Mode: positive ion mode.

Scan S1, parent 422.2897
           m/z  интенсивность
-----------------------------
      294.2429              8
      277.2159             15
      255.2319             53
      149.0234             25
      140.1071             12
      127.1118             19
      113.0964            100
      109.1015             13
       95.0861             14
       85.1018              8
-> Ion formula C24H40NO5+; adduct and structure open. Elutes at 11.0 min.
Peaks:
- 294.2429 C18H32NO2+
- 277.2159 C18H29O2+
- 255.2319 C16H31O2+
- 149.0234 C8H5O3+
- 140.1071 C8H14NO+
- 127.1118 C8H15O+
- 113.0964 C7H13O+
- 109.1015 C8H13+
- 95.0861 C7H11+
- 85.1018 C6H13+

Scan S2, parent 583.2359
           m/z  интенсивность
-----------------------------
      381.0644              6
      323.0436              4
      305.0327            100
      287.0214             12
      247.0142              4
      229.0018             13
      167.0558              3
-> Unassigned. Elutes at 11.0 min.

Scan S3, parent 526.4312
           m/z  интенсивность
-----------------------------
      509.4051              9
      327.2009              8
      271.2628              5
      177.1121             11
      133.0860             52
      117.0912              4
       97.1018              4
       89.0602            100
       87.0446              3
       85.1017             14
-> Likely formula C27H56O8 ([M+NH4]+, ion C27H60NO8+). Class: Organooxygen compounds. Elutes at 11.1 min.
Candidates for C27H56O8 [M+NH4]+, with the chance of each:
- 0.19 CCCCCCCCCCCCCOCCOCCOCCOCCOCCOCCOCCO
- 0.10 CCCCCCCCCCCC(C)OCCOCCOCCOCCOCCOCCOCCO (in silico)
- 0.71 other
Peaks:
- 509.4051 C27H57O8+
- 327.2009 C14H31O8+
- 271.2628 C17H35O2+
- 117.0912 C6H13O2+
- 97.1018 C7H13+
- 85.1017 C6H13+

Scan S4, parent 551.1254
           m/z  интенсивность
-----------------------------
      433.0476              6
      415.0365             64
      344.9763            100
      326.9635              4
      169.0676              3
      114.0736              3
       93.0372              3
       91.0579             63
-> No annotation. Elutes at 11.1 min.

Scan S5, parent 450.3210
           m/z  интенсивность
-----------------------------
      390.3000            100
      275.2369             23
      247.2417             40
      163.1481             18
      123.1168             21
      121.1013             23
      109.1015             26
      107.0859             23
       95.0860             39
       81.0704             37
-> Ion formula C26H44NO5+; adduct and structure open. Elutes at 11.1 min.
Peaks:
- 390.3000 C24H40NO3+
- 275.2369 C19H31O+
- 247.2417 C18H31+
- 163.1481 C12H19+
- 123.1168 C9H15+
- 121.1013 C9H13+
- 109.1015 C8H13+
- 107.0859 C8H11+
- 95.0860 C7H11+
- 81.0704 C6H9+

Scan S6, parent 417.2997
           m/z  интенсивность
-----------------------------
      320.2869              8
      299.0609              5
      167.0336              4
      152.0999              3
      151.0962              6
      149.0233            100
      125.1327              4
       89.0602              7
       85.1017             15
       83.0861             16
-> Ion formula probably C26H41O4+. Elutes at 11.2 min.
Peaks:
- 151.0962 C6H15O4+
- 149.0233 C8H5O3+
- 125.1327 C9H17+
- 85.1017 C6H13+
- 83.0861 C6H11+

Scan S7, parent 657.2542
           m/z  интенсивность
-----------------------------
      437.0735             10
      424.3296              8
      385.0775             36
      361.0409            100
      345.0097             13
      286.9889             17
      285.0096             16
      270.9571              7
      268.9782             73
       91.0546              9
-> Unassigned. Elutes at 11.2 min.

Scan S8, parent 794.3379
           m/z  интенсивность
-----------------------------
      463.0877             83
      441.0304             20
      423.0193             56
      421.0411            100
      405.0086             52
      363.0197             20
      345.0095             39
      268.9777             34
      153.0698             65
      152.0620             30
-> Unassigned. Elutes at 11.2 min.

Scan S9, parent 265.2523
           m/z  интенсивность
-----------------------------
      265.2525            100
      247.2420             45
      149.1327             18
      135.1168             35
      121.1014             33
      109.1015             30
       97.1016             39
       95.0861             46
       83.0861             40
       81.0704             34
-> Ion formula C18H33O+; adduct and structure open. Elutes at 11.2 min.
Peaks:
- 265.2525 precursor
- 247.2420 C18H31+
- 149.1327 C11H17+
- 135.1168 C10H15+
- 121.1014 C9H13+
- 109.1015 C8H13+
- 97.1016 C7H13+
- 95.0861 C7H11+
- 83.0861 C6H11+
- 81.0704 C6H9+

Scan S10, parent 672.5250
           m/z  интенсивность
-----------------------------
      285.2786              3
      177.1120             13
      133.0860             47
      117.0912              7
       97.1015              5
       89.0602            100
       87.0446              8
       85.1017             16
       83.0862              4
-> Likely formula C34H70O11 ([M+NH4]+, ion C34H74NO11+). Elutes at 11.2 min.
Candidates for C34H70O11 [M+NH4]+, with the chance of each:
- 0.50 CCCCCCCCCCCCCCOCCOCCOCCOCCOCCOCCOCCOCCOCCOCCO
- 0.50 other
Peaks:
- 177.1120 C8H17O4+
- 133.0860 C6H13O3+
- 117.0912 C6H13O2+
- 97.1015 C7H13+
- 89.0602 C4H9O2+
- 87.0446 C4H7O2+
- 85.1017 C6H13+
- 83.0862 C6H11+

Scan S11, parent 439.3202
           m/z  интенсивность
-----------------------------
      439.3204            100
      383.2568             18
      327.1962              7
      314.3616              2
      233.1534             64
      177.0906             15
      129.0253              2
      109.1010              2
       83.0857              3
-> Likely formula C29H42O3 ([M+H]+, ion C29H43O3+). Elutes at 11.2 min.
Candidates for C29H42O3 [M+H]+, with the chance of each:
- 0.30 bis(3,5-ditert-butyl-4-hydroxyphenyl)methanone, CC(C)(C)c1cc(C(=O)c2cc(C(C)(C)C)c(O)c(C(C)(C)C)c2)cc(C(C)(C)C)c1O
- 0.22 (2,4-ditert-butylphenyl) 3,5-ditert-butyl-4-hydroxybenzoate, CC(C)(C)c1ccc(OC(=O)c2cc(C(C)(C)C)c(O)c(C(C)(C)C)c2)c(C(C)(C)C)c1
- 0.07 bis(2,6-ditert-butyl-4-hydroxyphenyl)methanone, CC(C)(C)c1cc(O)cc(C(C)(C)C)c1C(=O)c1c(C(C)(C)C)cc(O)cc1C(C)(C)C
- 0.04 bis(2,5-ditert-butyl-4-hydroxyphenyl)methanone, CC(C)(C)c1cc(C(=O)c2cc(C(C)(C)C)c(O)cc2C(C)(C)C)c(C(C)(C)C)cc1O
- 0.04 bis(2,3-ditert-butyl-4-hydroxyphenyl)methanone, CC(C)(C)c1c(O)ccc(C(=O)c2ccc(O)c(C(C)(C)C)c2C(C)(C)C)c1C(C)(C)C
- 0.33 other
Peaks:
- 439.3204 precursor
- 327.1962 C21H27O3+
- 233.1534 C15H21O2+
- 177.0906 C11H13O2+

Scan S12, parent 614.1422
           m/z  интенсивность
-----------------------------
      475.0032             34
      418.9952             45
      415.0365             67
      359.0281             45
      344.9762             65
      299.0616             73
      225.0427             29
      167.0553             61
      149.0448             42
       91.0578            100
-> No confident match or formula. Elutes at 11.2 min.

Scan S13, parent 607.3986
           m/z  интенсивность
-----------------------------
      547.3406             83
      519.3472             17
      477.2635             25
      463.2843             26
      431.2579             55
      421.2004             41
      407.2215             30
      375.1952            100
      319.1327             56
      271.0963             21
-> No confident match or formula. Elutes at 11.3 min.

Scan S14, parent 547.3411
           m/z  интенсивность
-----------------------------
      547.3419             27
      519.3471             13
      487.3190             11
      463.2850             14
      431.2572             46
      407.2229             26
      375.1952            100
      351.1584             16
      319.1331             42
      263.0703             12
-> Unknown. Elutes at 11.3 min.

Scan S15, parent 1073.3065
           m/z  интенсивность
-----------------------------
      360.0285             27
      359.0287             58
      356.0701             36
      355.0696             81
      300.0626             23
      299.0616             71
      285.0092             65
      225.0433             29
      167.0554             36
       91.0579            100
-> Unknown. Elutes at 11.3 min.

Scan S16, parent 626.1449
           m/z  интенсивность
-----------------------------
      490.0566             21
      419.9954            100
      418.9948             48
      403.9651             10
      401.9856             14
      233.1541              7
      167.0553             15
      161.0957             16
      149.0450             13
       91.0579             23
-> Not annotated. Elutes at 11.3 min.

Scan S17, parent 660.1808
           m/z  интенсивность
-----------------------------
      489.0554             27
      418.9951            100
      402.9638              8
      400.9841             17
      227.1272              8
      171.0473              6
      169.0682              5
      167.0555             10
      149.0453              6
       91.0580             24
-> No confident match or formula. Elutes at 11.4 min.

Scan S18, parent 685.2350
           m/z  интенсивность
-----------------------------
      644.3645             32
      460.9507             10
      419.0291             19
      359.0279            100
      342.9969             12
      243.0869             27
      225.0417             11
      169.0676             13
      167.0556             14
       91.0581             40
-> Not annotated. Elutes at 11.4 min.

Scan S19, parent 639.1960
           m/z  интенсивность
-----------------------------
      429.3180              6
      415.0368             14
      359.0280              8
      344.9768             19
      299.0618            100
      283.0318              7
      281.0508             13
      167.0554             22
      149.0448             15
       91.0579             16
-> Unknown. Elutes at 11.4 min.

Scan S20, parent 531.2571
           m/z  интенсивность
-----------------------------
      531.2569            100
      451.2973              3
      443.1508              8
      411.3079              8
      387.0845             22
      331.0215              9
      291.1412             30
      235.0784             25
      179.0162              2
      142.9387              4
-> No confident match or formula. Elutes at 11.4 min.

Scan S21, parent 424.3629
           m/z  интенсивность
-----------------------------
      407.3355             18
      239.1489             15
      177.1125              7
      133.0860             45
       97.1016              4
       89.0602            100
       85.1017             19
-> Laureth-5, CCCCCCCCCCCCOCCOCCOCCOCCOCCO or a close isomer (C22H46O6, [M+NH4]+). Class: Organooxygen compounds. Elutes at 11.4 min.
Candidates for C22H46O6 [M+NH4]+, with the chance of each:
- 0.41 Laureth-5, CCCCCCCCCCCCOCCOCCOCCOCCOCCO
- 0.59 other
Peaks:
- 239.1489 C10H23O6+
- 85.1017 C6H13+

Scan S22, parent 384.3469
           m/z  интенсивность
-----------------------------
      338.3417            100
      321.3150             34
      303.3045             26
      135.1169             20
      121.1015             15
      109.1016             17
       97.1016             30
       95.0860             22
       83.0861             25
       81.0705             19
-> Likely formula C23H45NO3 ([M+H]+, ion C23H46NO3+). Elutes at 11.5 min.
Candidates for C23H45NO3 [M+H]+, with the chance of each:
- 0.14 23-amino-23-oxotricosanoic acid, NC(=O)CCCCCCCCCCCCCCCCCCCCCC(=O)O
- 0.86 other
Peaks:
- 338.3417 C22H44NO+
- 321.3150 C22H41O+
- 303.3045 C22H39+
- 135.1169 C10H15+
- 121.1015 C9H13+
- 109.1016 C8H13+
- 97.1016 C7H13+
- 95.0860 C7H11+
- 83.0861 C6H11+
- 81.0705 C6H9+

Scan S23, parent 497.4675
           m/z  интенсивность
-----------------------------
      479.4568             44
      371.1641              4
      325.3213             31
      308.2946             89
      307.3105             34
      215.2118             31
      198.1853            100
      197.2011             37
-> Likely formula C30H60N2O3 ([M+H]+, ion C30H61N2O3+). Elutes at 11.5 min.
Candidates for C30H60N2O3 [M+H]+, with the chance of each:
- 0.48 N-[2-(decanoylamino)ethyl]-12-hydroxyoctadecanamide, CCCCCCCCCC(=O)NCCNC(=O)CCCCCCCCCCC(O)CCCCCC
- 0.52 other
Peaks:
- 479.4568 C30H59N2O2+
- 325.3213 C20H41N2O+
- 308.2946 C20H38NO+
- 307.3105 C20H39N2+
- 215.2118 C12H27N2O+
- 198.1853 C12H24NO+
- 197.2011 C12H25N2+

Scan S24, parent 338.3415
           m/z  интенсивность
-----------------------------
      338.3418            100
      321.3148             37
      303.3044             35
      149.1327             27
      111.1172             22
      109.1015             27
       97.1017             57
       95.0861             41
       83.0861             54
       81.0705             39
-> Ion formula C22H44NO+; adduct and structure open. Elutes at 11.5 min.
Peaks:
- 338.3418 precursor
- 321.3148 C22H41O+
- 303.3044 C22H39+
- 149.1327 C11H17+
- 111.1172 C8H15+
- 109.1015 C8H13+
- 97.1017 C7H13+
- 95.0861 C7H11+
- 83.0861 C6H11+
- 81.0705 C6H9+

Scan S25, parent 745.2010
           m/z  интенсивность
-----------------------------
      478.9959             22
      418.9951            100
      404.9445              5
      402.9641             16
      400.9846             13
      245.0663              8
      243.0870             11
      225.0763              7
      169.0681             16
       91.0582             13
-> No annotation. Elutes at 11.7 min.

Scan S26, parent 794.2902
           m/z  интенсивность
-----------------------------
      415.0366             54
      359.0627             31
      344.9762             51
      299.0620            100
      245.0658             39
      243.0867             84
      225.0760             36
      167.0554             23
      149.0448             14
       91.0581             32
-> Unknown. Elutes at 11.7 min.

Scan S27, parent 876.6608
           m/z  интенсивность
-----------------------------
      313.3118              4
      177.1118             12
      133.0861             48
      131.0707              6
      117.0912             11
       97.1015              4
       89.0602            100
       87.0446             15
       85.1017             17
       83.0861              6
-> Likely formula C44H90O15 ([M+NH4]+, ion C44H94NO15+). Elutes at 11.7 min.
Candidates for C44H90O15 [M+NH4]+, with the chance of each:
- 0.43 CCCCCCCCCCCCCCCCOCCOCCOCCOCCOCCOCCOCCOCCOCCOCCOCCOCCOCCOCCO
- 0.57 other
Peaks:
- 177.1118 C8H17O4+
- 133.0861 C6H13O3+
- 131.0707 C6H11O3+
- 117.0912 C6H13O2+
- 97.1015 C7H13+
- 89.0602 C4H9O2+
- 87.0446 C4H7O2+
- 85.1017 C6H13+
- 83.0861 C6H11+

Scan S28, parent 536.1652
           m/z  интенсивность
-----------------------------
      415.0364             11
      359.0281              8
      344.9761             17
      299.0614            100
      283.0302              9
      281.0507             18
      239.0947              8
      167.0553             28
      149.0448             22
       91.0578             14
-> No annotation. Elutes at 11.7 min.

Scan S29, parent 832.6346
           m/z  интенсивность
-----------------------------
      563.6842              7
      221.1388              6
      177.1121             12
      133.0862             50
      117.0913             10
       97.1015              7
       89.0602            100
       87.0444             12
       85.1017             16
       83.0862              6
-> Likely formula C42H86O14 ([M+NH4]+, ion C42H90NO14+). Elutes at 11.7 min.
Candidates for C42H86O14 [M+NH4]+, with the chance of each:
- 0.30 CCCCCCCCCCCCCCCCOCCOCCOCCOCCOCCOCCOCCOCCOCCOCCOCCOCCOCCO
- 0.70 other
Peaks:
- 221.1388 C10H21O5+
- 177.1121 C8H17O4+
- 133.0862 C6H13O3+
- 117.0913 C6H13O2+
- 97.1015 C7H13+
- 89.0602 C4H9O2+
- 87.0444 C4H7O2+
- 85.1017 C6H13+
- 83.0862 C6H11+

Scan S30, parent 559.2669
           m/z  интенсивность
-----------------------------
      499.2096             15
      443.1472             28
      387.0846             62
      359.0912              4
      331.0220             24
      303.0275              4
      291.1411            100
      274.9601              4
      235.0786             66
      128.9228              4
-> No annotation. Elutes at 11.7 min.

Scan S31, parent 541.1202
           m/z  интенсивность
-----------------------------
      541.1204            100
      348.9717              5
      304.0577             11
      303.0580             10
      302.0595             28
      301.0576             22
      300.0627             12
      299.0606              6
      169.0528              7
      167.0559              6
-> Not annotated. Elutes at 11.7 min.

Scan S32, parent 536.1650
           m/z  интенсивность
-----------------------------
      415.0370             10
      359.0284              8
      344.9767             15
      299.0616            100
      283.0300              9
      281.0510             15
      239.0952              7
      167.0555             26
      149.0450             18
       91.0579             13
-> Unassigned. Elutes at 11.8 min.

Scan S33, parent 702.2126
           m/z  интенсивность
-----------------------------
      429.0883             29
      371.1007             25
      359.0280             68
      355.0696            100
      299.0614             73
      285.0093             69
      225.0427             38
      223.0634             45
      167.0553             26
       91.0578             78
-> Not annotated. Elutes at 11.9 min.

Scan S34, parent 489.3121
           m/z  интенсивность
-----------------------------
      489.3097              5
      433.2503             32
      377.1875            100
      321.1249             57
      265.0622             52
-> Likely formula C29H45O4P ([M+H]+, ion C29H46O4P+). Elutes at 11.9 min.
Candidates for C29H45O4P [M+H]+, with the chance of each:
- 0.30 bis(2,4-ditert-butylphenyl) methyl phosphate, COP(=O)(Oc1ccc(C(C)(C)C)cc1C(C)(C)C)Oc1ccc(C(C)(C)C)cc1C(C)(C)C
- 0.08 Cc1cc(C(C)(C)C)c(OP(=O)(O)Oc2ccc(C(C)(C)C)cc2C(C)(C)C)c(C(C)(C)C)c1 (in silico)
- 0.62 other
Peaks:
- 489.3097 precursor
- 433.2503 C25H38O4P+
- 377.1875 C21H30O4P+
- 321.1249 C17H22O4P+
- 265.0622 C13H14O4P+

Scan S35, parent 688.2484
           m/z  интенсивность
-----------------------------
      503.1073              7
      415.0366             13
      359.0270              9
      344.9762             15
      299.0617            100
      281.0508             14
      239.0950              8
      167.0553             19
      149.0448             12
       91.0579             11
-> No confident match or formula. Elutes at 12.0 min.

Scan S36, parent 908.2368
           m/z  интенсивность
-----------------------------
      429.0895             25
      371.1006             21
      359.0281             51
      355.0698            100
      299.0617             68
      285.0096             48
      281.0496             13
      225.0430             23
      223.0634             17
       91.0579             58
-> Unknown. Elutes at 12.0 min.

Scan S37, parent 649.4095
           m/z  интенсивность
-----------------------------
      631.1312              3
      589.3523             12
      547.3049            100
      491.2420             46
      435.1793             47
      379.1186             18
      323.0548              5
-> No annotation. Elutes at 12.1 min.

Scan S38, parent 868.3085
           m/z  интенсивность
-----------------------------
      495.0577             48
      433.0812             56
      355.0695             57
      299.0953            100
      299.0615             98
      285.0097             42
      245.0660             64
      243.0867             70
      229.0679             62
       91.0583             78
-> Not annotated. Elutes at 12.1 min.

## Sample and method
Source given for the study: environmental samples
Acquired on: Q Exactive
Material: seawater dissolved organic matter
Setting: reef
Method: C18 reverse phase, Q Exactive
Depth (m): 10
Extract: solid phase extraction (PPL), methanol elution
Dataset: DOM samples from Aruba 2019
Keywords: dissolved organic matter
MassIVE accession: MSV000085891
